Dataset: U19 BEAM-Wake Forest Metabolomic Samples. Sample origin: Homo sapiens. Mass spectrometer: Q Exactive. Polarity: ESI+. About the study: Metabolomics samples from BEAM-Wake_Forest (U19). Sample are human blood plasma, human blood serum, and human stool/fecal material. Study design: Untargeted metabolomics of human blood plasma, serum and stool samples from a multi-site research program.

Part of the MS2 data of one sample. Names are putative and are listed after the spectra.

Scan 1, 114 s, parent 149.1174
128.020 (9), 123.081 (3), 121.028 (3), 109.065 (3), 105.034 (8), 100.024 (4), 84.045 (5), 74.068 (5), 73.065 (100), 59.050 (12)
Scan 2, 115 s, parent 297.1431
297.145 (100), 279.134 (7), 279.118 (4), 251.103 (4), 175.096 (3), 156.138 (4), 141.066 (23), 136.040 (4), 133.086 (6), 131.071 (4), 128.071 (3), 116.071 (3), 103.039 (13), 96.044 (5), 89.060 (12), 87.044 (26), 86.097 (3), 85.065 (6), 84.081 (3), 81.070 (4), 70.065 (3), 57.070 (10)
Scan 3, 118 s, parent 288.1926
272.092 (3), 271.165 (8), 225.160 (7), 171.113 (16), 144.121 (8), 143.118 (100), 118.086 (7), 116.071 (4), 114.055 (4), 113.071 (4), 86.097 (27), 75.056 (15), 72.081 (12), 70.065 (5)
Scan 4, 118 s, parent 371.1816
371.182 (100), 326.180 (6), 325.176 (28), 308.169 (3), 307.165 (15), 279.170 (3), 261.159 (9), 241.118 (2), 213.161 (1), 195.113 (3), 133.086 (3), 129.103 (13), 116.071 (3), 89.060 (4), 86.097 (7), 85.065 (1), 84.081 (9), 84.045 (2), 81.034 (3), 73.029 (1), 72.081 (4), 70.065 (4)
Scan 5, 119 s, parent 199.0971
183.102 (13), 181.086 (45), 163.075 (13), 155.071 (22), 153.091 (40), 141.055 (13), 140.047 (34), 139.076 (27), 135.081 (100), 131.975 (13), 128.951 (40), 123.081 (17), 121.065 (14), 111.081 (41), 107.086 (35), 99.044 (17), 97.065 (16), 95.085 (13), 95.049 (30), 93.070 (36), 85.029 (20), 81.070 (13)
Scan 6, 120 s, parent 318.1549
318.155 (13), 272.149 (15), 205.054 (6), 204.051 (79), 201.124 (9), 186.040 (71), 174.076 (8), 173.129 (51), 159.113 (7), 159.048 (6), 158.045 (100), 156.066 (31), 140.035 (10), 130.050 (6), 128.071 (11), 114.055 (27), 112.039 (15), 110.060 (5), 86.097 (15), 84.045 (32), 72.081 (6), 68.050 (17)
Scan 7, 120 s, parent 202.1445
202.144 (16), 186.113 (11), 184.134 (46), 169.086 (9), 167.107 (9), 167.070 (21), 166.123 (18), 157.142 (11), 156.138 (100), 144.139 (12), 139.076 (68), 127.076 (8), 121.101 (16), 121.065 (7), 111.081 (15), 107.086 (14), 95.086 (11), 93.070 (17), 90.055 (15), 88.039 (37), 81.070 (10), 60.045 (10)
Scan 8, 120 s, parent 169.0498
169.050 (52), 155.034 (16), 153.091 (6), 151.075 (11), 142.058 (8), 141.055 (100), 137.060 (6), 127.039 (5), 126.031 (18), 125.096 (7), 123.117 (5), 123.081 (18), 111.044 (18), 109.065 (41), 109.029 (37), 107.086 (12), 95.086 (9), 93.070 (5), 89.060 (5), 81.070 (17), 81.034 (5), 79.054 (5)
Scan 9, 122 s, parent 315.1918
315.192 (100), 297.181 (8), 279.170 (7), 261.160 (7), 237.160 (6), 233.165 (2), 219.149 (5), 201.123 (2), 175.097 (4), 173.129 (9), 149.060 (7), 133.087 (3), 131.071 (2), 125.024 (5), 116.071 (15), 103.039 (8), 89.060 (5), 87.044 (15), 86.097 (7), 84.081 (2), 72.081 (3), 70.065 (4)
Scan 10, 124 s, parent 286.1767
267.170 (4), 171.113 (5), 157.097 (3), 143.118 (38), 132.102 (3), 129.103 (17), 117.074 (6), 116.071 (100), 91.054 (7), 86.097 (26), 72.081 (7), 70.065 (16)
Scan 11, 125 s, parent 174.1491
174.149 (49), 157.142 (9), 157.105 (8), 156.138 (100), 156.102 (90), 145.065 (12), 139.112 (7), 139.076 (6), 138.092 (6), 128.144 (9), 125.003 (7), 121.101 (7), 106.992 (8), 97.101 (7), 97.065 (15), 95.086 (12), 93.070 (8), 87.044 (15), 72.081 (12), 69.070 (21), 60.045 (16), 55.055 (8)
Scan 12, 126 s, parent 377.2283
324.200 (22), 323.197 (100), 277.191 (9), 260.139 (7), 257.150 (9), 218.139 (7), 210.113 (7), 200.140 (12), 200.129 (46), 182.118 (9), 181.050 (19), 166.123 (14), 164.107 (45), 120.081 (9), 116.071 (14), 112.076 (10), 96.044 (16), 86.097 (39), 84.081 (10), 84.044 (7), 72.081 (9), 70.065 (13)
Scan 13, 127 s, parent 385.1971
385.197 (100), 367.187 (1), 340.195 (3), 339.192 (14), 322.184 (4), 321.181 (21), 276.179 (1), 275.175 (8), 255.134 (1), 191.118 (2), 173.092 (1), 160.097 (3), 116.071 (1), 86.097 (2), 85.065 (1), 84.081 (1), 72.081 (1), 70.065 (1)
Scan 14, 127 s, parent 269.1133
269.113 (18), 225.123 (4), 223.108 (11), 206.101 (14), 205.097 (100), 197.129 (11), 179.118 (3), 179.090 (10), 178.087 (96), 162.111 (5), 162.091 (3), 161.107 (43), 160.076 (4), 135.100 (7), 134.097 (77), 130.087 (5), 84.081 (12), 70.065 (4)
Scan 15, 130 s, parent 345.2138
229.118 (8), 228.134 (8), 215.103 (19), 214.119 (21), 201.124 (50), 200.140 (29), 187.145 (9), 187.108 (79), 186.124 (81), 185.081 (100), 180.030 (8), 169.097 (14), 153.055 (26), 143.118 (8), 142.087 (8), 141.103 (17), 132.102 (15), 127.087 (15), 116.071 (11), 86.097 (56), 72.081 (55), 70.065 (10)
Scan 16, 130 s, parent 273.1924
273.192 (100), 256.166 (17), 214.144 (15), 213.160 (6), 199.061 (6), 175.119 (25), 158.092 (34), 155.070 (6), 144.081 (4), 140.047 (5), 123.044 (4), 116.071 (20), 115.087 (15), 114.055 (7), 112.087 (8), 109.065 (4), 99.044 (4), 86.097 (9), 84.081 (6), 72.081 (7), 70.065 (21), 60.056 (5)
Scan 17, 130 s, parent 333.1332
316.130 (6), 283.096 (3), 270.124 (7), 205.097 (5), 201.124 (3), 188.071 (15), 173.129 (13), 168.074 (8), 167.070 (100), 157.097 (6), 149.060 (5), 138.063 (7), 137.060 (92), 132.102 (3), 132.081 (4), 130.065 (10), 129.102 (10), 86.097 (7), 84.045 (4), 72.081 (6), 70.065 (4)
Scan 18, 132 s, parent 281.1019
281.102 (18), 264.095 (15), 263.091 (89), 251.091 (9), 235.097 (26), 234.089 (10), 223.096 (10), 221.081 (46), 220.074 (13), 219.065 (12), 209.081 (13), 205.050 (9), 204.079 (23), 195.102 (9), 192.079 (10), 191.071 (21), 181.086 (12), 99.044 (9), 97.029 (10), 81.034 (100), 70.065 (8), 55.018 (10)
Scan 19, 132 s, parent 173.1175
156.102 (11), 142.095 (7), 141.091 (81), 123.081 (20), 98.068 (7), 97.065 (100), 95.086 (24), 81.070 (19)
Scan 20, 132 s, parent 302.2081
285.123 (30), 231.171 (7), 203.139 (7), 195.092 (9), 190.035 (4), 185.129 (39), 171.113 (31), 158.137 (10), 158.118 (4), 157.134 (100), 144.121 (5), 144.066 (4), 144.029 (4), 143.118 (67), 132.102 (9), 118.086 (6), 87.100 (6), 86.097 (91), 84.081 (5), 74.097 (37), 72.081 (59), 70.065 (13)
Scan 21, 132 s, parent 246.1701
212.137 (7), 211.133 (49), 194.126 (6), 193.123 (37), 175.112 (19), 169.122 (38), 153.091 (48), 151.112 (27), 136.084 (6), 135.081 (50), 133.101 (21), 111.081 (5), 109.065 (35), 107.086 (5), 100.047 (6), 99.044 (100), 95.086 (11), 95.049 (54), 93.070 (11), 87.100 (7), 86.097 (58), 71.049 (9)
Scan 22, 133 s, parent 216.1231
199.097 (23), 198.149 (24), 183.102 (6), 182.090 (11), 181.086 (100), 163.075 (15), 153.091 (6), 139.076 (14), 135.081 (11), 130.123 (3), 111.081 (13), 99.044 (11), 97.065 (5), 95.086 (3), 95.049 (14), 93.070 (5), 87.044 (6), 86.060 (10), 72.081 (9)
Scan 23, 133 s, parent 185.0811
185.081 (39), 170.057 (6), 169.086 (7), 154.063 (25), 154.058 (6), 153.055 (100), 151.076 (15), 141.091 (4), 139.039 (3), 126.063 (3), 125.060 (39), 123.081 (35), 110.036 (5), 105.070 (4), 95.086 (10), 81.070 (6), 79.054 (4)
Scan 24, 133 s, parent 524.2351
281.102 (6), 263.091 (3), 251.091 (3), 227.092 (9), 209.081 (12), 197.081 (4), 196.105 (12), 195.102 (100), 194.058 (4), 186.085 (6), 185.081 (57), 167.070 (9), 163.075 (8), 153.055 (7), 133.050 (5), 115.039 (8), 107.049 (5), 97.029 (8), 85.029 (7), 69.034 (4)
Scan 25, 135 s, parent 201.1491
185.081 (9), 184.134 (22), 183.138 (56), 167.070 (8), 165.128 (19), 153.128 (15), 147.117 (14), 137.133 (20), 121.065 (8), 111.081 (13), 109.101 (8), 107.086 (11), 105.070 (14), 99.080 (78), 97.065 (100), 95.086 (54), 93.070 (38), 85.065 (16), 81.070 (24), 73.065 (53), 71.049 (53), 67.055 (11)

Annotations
1 (149.1174): Likely formula C7H16O3 ([M+H]+, ion C7H17O3+). Class: Organooxygen compounds.
Peak assignments: m/z 59.050 C3H7O+; m/z 73.065 C4H9O+
2 (297.1431): The ion is C14H21N2O5+.
Peak assignments: m/z 57.070 C4H9+; m/z 70.065 C4H8N+; m/z 81.070 C6H9+; m/z 84.081 C5H10N+; m/z 85.065 C5H9O+; m/z 86.097 C5H12N+; m/z 87.044 C4H7O2+; m/z 89.060 C4H9O2+; m/z 96.044 C5H6NO+; m/z 103.039 C4H7O3+; m/z 116.071 C5H10NO2+; m/z 128.071 C6H10NO2+; m/z 131.071 C6H11O3+; m/z 133.086 C6H13O3+; m/z 136.040 C7H6NO2+; m/z 141.066 C6H9N2O2+; m/z 156.138 C9H18NO+; m/z 175.096 C8H15O4+; m/z 251.103 C12H15N2O4+; m/z 279.134 C14H19N2O4+; m/z 297.145 C14H21N2O5+ (precursor)
3 (288.1926): Likely formula C13H25N3O4 ([M+H]+, ion C13H26N3O4+).
Peak assignments: m/z 70.065 C4H8N+; m/z 72.081 C4H10N+; m/z 75.056 C2H7N2O+; m/z 86.097 C5H12N+; m/z 114.055 C5H8NO2+; m/z 118.086 C5H12NO2+; m/z 143.118 C7H15N2O+; m/z 171.113 C8H15N2O2+; m/z 225.160 C12H21N2O2+; m/z 271.165 C13H23N2O4+
Ranked candidates for C13H25N3O4 [M+H]+: Gly-Ile-Val, CCC(C)C(NC(=O)CN)C(=O)NC(C(=O)O)C(C)C, p=10%; none of these, p=90%
4 (371.1816): Tentative composition C17H27N2O7+.
Peak assignments: m/z 70.065 C4H8N+; m/z 72.081 C4H10N+; m/z 73.029 C3H5O2+; m/z 81.034 C5H5O+; m/z 84.045 C4H6NO+; m/z 84.081 C5H10N+; m/z 85.065 C5H9O+; m/z 86.097 C5H12N+; m/z 89.060 C4H9O2+; m/z 116.071 C5H10NO2+; m/z 129.103 C6H13N2O+; m/z 133.086 C6H13O3+; m/z 195.113 C10H15N2O2+; m/z 213.161 C11H21N2O2+; m/z 241.118 C11H17N2O4+; m/z 261.159 C15H21N2O2+; m/z 279.170 C15H23N2O3+; m/z 307.165 C16H23N2O4+; m/z 325.176 C16H25N2O5+; m/z 371.182 C17H27N2O7+ (precursor)
5 (199.0971): The ion is C10H15O4+.
Peak assignments: m/z 81.070 C6H9+; m/z 85.029 C4H5O2+; m/z 93.070 C7H9+; m/z 95.049 C6H7O+; m/z 95.085 C7H11+; m/z 97.065 C6H9O+; m/z 99.044 C5H7O2+; m/z 107.086 C8H11+; m/z 111.081 C7H11O+; m/z 121.065 C8H9O+; m/z 123.081 C8H11O+; m/z 135.081 C9H11O+; m/z 139.076 C8H11O2+; m/z 140.047 C7H8O3+•; m/z 141.055 C7H9O3+; m/z 153.091 C9H13O2+; m/z 155.071 C8H11O3+; m/z 163.075 C10H11O2+; m/z 181.086 C10H13O3+
Ranked candidates for C10H14O4 [M+H]+: 1-(2-methyl-5-oxooxolan-2-yl)pentane-1,4-dione, CC(=O)CCC(=O)C1(C)CCC(=O)O1, p=14%; none of these, p=86%
6 (318.1549): Likely formula C14H23NO7 ([M+H]+, ion C14H24NO7+). Class: Carboxylic acids and derivatives.
Peak assignments: m/z 68.050 C4H6N+; m/z 72.081 C4H10N+; m/z 84.045 C4H6NO+; m/z 86.097 C5H12N+; m/z 110.060 C6H8NO+; m/z 112.039 C5H6NO2+; m/z 114.055 C5H8NO2+; m/z 128.071 C6H10NO2+; m/z 130.050 C5H8NO3+; m/z 140.035 C6H6NO3+; m/z 156.066 C7H10NO3+; m/z 158.045 C6H8NO4+; m/z 174.076 C7H12NO4+; m/z 186.040 C7H8NO5+; m/z 204.051 C7H10NO6+; m/z 272.149 C13H22NO5+; m/z 318.155 C14H24NO7+ (precursor)
7 (202.1445): The ion is C10H20NO3+.
Peak assignments: m/z 60.045 C2H6NO+; m/z 81.070 C6H9+; m/z 88.039 C3H6NO2+; m/z 90.055 C3H8NO2+; m/z 93.070 C7H9+; m/z 95.086 C7H11+; m/z 107.086 C8H11+; m/z 111.081 C7H11O+; m/z 121.065 C8H9O+; m/z 121.101 C9H13+; m/z 127.076 C7H11O2+; m/z 139.076 C8H11O2+; m/z 144.139 C8H18NO+; m/z 156.138 C9H18NO+; m/z 166.123 C10H16NO+; m/z 167.107 C10H15O2+; m/z 184.134 C10H18NO2+; m/z 186.113 C9H16NO3+; m/z 202.144 C10H20NO3+ (precursor)
8 (169.0498): Likely formula C8H8O4 ([M+H]+, ion C8H9O4+).
Peak assignments: m/z 79.054 C6H7+; m/z 81.034 C5H5O+; m/z 81.070 C6H9+; m/z 109.029 C6H5O2+; m/z 111.044 C6H7O2+; m/z 126.031 C6H6O3+•; m/z 127.039 C6H7O3+; m/z 141.055 C7H9O3+; m/z 155.034 C7H7O4+; m/z 169.050 C8H9O4+ (precursor)
Ranked candidates for C8H8O4 [M+H]+: 2,6-Dimethoxyquinone, COC1=CC(=O)C=C(OC)C1=O, p=18%; 2,5-Dimethoxy-1,4-benzoquinone, COC1=CC(=O)C(OC)=CC1=O, p=14%; 4,5-dimethoxycyclohexa-3,5-diene-1,2-dione, COC1=CC(=O)C(=O)C=C1OC, p=5%; 3,5-dimethoxycyclohexa-3,5-diene-1,2-dione, COC1=CC(=O)C(=O)C(OC)=C1, p=4%; none of these, p=59%
9 (315.1918): Tentative composition C15H27N2O5+.
Peak assignments: m/z 70.065 C4H8N+; m/z 72.081 C4H10N+; m/z 84.081 C5H10N+; m/z 86.097 C5H12N+; m/z 87.044 C4H7O2+; m/z 89.060 C4H9O2+; m/z 103.039 C4H7O3+; m/z 116.071 C5H10NO2+; m/z 125.024 C6H5O3+; m/z 131.071 C6H11O3+; m/z 133.087 C6H13O3+; m/z 149.060 C9H9O2+; m/z 173.129 C8H17N2O2+; m/z 175.097 C8H15O4+; m/z 201.123 C9H17N2O3+; m/z 219.149 C13H19N2O+; m/z 233.165 C14H21N2O+; m/z 237.160 C13H21N2O2+; m/z 261.160 C15H21N2O2+; m/z 279.170 C15H23N2O3+; m/z 297.181 C15H25N2O4+; m/z 315.192 C15H27N2O5+ (precursor)
10 (286.1767): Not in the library, but it fragments like Leucylproline (CC(C)CC(N)C(=O)N1CCCC1C(=O)O) offset by +57.0215 = +C2H3NO. Likely C13H23N3O4, observed as [M+H]+. The scaffold is a hypothesis.
Peak assignments: m/z 70.065 C4H8N+; m/z 72.081 C4H10N+; m/z 86.097 C5H12N+; m/z 116.071 C5H10NO2+; m/z 129.103 C6H13N2O+; m/z 132.102 C6H14NO2+; m/z 143.118 C7H15N2O+
11 (174.1491): The ion is C9H20NO2+.
Peak assignments: m/z 55.055 C4H7+; m/z 60.045 C2H6NO+; m/z 69.070 C5H9+; m/z 72.081 C4H10N+; m/z 87.044 C4H7O2+; m/z 93.070 C7H9+; m/z 95.086 C7H11+; m/z 97.065 C6H9O+; m/z 97.101 C7H13+; m/z 121.101 C9H13+; m/z 128.144 C8H18N+; m/z 139.112 C9H15O+; m/z 156.138 C9H18NO+; m/z 174.149 C9H20NO2+ (precursor)
Ranked candidates for C9H19NO2 [M+H]+: 9-aminononanoic acid, NCCCCCCCCC(=O)O, p=20%; none of these, p=80%
12 (377.2283): Likely formula C17H32N2O7 ([M+H]+, ion C17H33N2O7+).
Peak assignments: m/z 70.065 C4H8N+; m/z 72.081 C4H10N+; m/z 84.044 C4H6NO+; m/z 84.081 C5H10N+; m/z 86.097 C5H12N+; m/z 96.044 C5H6NO+; m/z 112.076 C6H10NO+; m/z 116.071 C5H10NO2+; m/z 120.081 C8H10N+; m/z 164.107 C10H14NO+; m/z 166.123 C10H16NO+; m/z 181.050 C9H9O4+; m/z 182.118 C10H16NO2+; m/z 200.129 C10H18NO3+; m/z 218.139 C10H20NO4+; m/z 257.150 C12H21N2O4+; m/z 277.191 C16H25N2O2+; m/z 323.197 C17H27N2O4+
13 (385.1971): Level 4: C18H28N2O7 | [M+H]+.
Peak assignments: m/z 70.065 C4H8N+; m/z 72.081 C4H10N+; m/z 84.081 C5H10N+; m/z 85.065 C5H9O+; m/z 86.097 C5H12N+; m/z 116.071 C5H10NO2+; m/z 160.097 C7H14NO3+; m/z 173.092 C7H13N2O3+; m/z 191.118 C11H15N2O+; m/z 255.134 C12H19N2O4+; m/z 275.175 C16H23N2O2+; m/z 321.181 C17H25N2O4+; m/z 339.192 C17H27N2O5+; m/z 385.197 C18H29N2O7+ (precursor)
14 (269.1133): Likely formula C12H16N2O5 ([M+H]+, ion C12H17N2O5+). Class: Carboxylic acids and derivatives.
Peak assignments: m/z 70.065 C4H8N+; m/z 84.081 C5H10N+; m/z 130.087 C6H12NO2+; m/z 134.097 C9H12N+; m/z 160.076 C10H10NO+; m/z 161.107 C10H13N2+; m/z 178.087 C10H12NO2+; m/z 197.129 C10H17N2O2+; m/z 205.097 C11H13N2O2+; m/z 223.108 C11H15N2O3+; m/z 225.123 C11H17N2O3+; m/z 269.113 C12H17N2O5+ (precursor)
Ranked candidates for C12H16N2O5 [M+H]+: NC(CCCCn1c(C=O)ccc1C(=O)O)C(=O)O (in silico), p=18%; none of these, p=82%
15 (345.2138): Likely formula C15H28N4O5 ([M+H]+, ion C15H29N4O5+).
Peak assignments: m/z 70.065 C4H8N+; m/z 72.081 C4H10N+; m/z 86.097 C5H12N+; m/z 116.071 C5H10NO2+; m/z 127.087 C6H11N2O+; m/z 132.102 C6H14NO2+; m/z 141.103 C7H13N2O+; m/z 142.087 C7H12NO2+; m/z 143.118 C7H15N2O+; m/z 153.055 C8H9O3+; m/z 169.097 C8H13N2O2+; m/z 180.030 C8H6NO4+; m/z 185.081 C9H13O4+; m/z 186.124 C8H16N3O2+; m/z 187.108 C8H15N2O3+; m/z 187.145 C9H19N2O2+; m/z 200.140 C9H18N3O2+; m/z 201.124 C9H17N2O3+; m/z 214.119 C9H16N3O3+; m/z 215.103 C9H15N2O4+; m/z 228.134 C10H18N3O3+; m/z 229.118 C10H17N2O4+
16 (273.1924): C12H24N4O3, [M+H]+: Arg-C6:0 or an isomer (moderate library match). C(C)CCCC(=O)NC(CCCN=C(N)N)C(=O)O.
Peak assignments: m/z 70.065 C4H8N+; m/z 72.081 C4H10N+; m/z 112.087 C5H10N3+; m/z 114.055 C5H8NO2+; m/z 115.087 C5H11N2O+; m/z 116.071 C5H10NO2+; m/z 158.092 C6H12N3O2+; m/z 175.119 C6H15N4O2+; m/z 213.160 C11H21N2O2+; m/z 214.144 C11H20NO3+; m/z 256.166 C12H22N3O3+; m/z 273.192 C12H25N4O3+ (precursor)
17 (333.1332): The ion is C18H21O6+.
Peak assignments: m/z 137.060 C8H9O2+; m/z 149.060 C9H9O2+; m/z 167.070 C9H11O3+
18 (281.1019): The ion is C14H17O6+.
Peak assignments: m/z 55.018 C3H3O+; m/z 81.034 C5H5O+; m/z 97.029 C5H5O2+; m/z 99.044 C5H7O2+; m/z 181.086 C10H13O3+; m/z 191.071 C11H11O3+; m/z 195.102 C11H15O3+; m/z 204.079 C12H12O3+•; m/z 205.050 C11H9O4+; m/z 209.081 C11H13O4+; m/z 219.065 C12H11O4+; m/z 220.074 C12H12O4+•; m/z 221.081 C12H13O4+; m/z 223.096 C12H15O4+; m/z 234.089 C13H14O4+•; m/z 235.097 C13H15O4+; m/z 251.091 C13H15O5+; m/z 263.091 C14H15O5+; m/z 281.102 C14H17O6+ (precursor)
19 (173.1175): The ion is C9H17O3+.
Peak assignments: m/z 81.070 C6H9+; m/z 95.086 C7H11+; m/z 97.065 C6H9O+; m/z 123.081 C8H11O+; m/z 141.091 C8H13O2+
20 (302.2081): Likely formula C14H27N3O4 ([M+H]+, ion C14H28N3O4+).
Peak assignments: m/z 70.065 C4H8N+; m/z 72.081 C4H10N+; m/z 74.097 C4H12N+; m/z 84.081 C5H10N+; m/z 86.097 C5H12N+; m/z 118.086 C5H12NO2+; m/z 132.102 C6H14NO2+; m/z 143.118 C7H15N2O+; m/z 144.029 C5H6NO4+; m/z 144.066 C6H10NO3+; m/z 157.134 C8H17N2O+; m/z 158.118 C8H16NO2+; m/z 171.113 C8H15N2O2+; m/z 185.129 C9H17N2O2+; m/z 203.139 C9H19N2O3+; m/z 231.171 C11H23N2O3+
21 (246.1701): The ion is C12H24NO4+.
Peak assignments: m/z 71.049 C4H7O+; m/z 93.070 C7H9+; m/z 95.049 C6H7O+; m/z 95.086 C7H11+; m/z 99.044 C5H7O2+; m/z 107.086 C8H11+; m/z 109.065 C7H9O+; m/z 111.081 C7H11O+; m/z 133.101 C10H13+; m/z 135.081 C9H11O+; m/z 151.112 C10H15O+; m/z 153.091 C9H13O2+; m/z 169.122 C10H17O2+; m/z 175.112 C12H15O+; m/z 193.123 C12H17O2+; m/z 211.133 C12H19O3+
22 (216.1231): The ion is C10H18NO4+.
Peak assignments: m/z 87.044 C4H7O2+; m/z 93.070 C7H9+; m/z 95.049 C6H7O+; m/z 97.065 C6H9O+; m/z 99.044 C5H7O2+; m/z 111.081 C7H11O+; m/z 135.081 C9H11O+; m/z 139.076 C8H11O2+; m/z 153.091 C9H13O2+; m/z 163.075 C10H11O2+; m/z 181.086 C10H13O3+; m/z 199.097 C10H15O4+
23 (185.0811): The ion is C9H13O4+.
Peak assignments: m/z 81.070 C6H9+; m/z 95.086 C7H11+; m/z 123.081 C8H11O+; m/z 125.060 C7H9O2+; m/z 141.091 C8H13O2+; m/z 153.055 C8H9O3+; m/z 154.063 C8H10O3+•; m/z 185.081 C9H13O4+ (precursor)
24 (524.2351): Likely formula C22H34O13 ([M+NH4]+, ion C22H38NO13+).
Peak assignments: m/z 85.029 C4H5O2+; m/z 97.029 C5H5O2+; m/z 107.049 C7H7O+; m/z 115.039 C5H7O3+; m/z 133.050 C5H9O4+; m/z 153.055 C8H9O3+; m/z 163.075 C10H11O2+; m/z 167.070 C9H11O3+; m/z 185.081 C9H13O4+; m/z 195.102 C11H15O3+; m/z 197.081 C10H13O4+; m/z 209.081 C11H13O4+; m/z 227.092 C11H15O5+; m/z 281.102 C14H17O6+
25 (201.1491): The ion is C11H21O3+.
Peak assignments: m/z 67.055 C5H7+; m/z 71.049 C4H7O+; m/z 73.065 C4H9O+; m/z 81.070 C6H9+; m/z 85.065 C5H9O+; m/z 93.070 C7H9+; m/z 95.086 C7H11+; m/z 97.065 C6H9O+; m/z 99.080 C6H11O+; m/z 105.070 C8H9+; m/z 107.086 C8H11+; m/z 109.101 C8H13+; m/z 111.081 C7H11O+; m/z 121.065 C8H9O+; m/z 137.133 C10H17+; m/z 147.117 C11H15+; m/z 153.128 C10H17O+; m/z 165.128 C11H17O+; m/z 183.138 C11H19O2+
